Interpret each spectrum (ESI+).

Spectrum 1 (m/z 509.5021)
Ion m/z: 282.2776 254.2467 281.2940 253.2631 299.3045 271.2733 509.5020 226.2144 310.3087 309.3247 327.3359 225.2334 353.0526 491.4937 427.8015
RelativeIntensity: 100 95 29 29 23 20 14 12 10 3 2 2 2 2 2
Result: C32H65N2O2+; most likely C32H64N2O2 as [M+H]+. No structure assigned. Likely class: Fatty Acyls. Observed at 12.2 min.
Ranked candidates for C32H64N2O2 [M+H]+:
  N-[2-(tetradecanoylamino)ethyl]hexadecanamide, CCCCCCCCCCCCCCCC(=O)NCCNC(=O)CCCCCCCCCCCCC, p=50%
  something else, p=50%
Peaks:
  253.2631 = C16H33N2+
  254.2467 = C16H32NO+
  271.2733 = C16H35N2O+
  281.2940 = C18H37N2+
  282.2776 = C18H36NO+
  299.3045 = C18H39N2O+
  310.3087 = C20H40NO+
  509.5020 = C32H65N2O2+ precursor

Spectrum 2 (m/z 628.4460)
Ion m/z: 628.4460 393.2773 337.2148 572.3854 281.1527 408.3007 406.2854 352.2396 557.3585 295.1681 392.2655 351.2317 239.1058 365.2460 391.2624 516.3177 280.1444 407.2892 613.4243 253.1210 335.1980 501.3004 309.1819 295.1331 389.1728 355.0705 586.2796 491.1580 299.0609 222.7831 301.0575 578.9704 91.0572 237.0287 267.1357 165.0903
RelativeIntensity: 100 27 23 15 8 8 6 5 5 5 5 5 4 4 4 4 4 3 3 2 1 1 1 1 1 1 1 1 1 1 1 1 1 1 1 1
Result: No confident match or formula. Observed at 12.3 min.

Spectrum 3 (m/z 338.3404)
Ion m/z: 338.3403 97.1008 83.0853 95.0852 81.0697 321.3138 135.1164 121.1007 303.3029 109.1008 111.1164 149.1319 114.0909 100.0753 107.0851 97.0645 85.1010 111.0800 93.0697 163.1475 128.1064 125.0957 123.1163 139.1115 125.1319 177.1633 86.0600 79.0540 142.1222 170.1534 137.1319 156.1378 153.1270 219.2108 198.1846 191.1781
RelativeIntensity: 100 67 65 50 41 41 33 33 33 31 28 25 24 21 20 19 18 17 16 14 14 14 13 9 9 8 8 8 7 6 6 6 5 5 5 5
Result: The ion is C22H44NO+. Likely class: Fatty Acyls. May be an in-source fragment. Observed at 12.5 min.
Peaks:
  79.0540 = C6H7+
  81.0697 = C6H9+
  83.0853 = C6H11+
  85.1010 = C6H13+
  86.0600 = C4H8NO+
  93.0697 = C7H9+
  95.0852 = C7H11+
  97.0645 = C6H9O+
  97.1008 = C7H13+
  100.0753 = C5H10NO+
  107.0851 = C8H11+
  109.1008 = C8H13+
  111.0800 = C7H11O+
  111.1164 = C8H15+
  114.0909 = C6H12NO+
  121.1007 = C9H13+
  123.1163 = C9H15+
  125.0957 = C8H13O+
  125.1319 = C9H17+
  128.1064 = C7H14NO+
  135.1164 = C10H15+
  137.1319 = C10H17+
  139.1115 = C9H15O+
  142.1222 = C8H16NO+
  149.1319 = C11H17+
  153.1270 = C10H17O+
  156.1378 = C9H18NO+
  163.1475 = C12H19+
  170.1534 = C10H20NO+
  177.1633 = C13H21+
  198.1846 = C12H24NO+
  303.3029 = C22H39+
  321.3138 = C22H41O+
  338.3403 = C22H44NO+ precursor

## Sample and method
Mass spectrometer: Q Exactive
This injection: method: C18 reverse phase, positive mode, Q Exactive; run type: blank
Project: Soil DOM
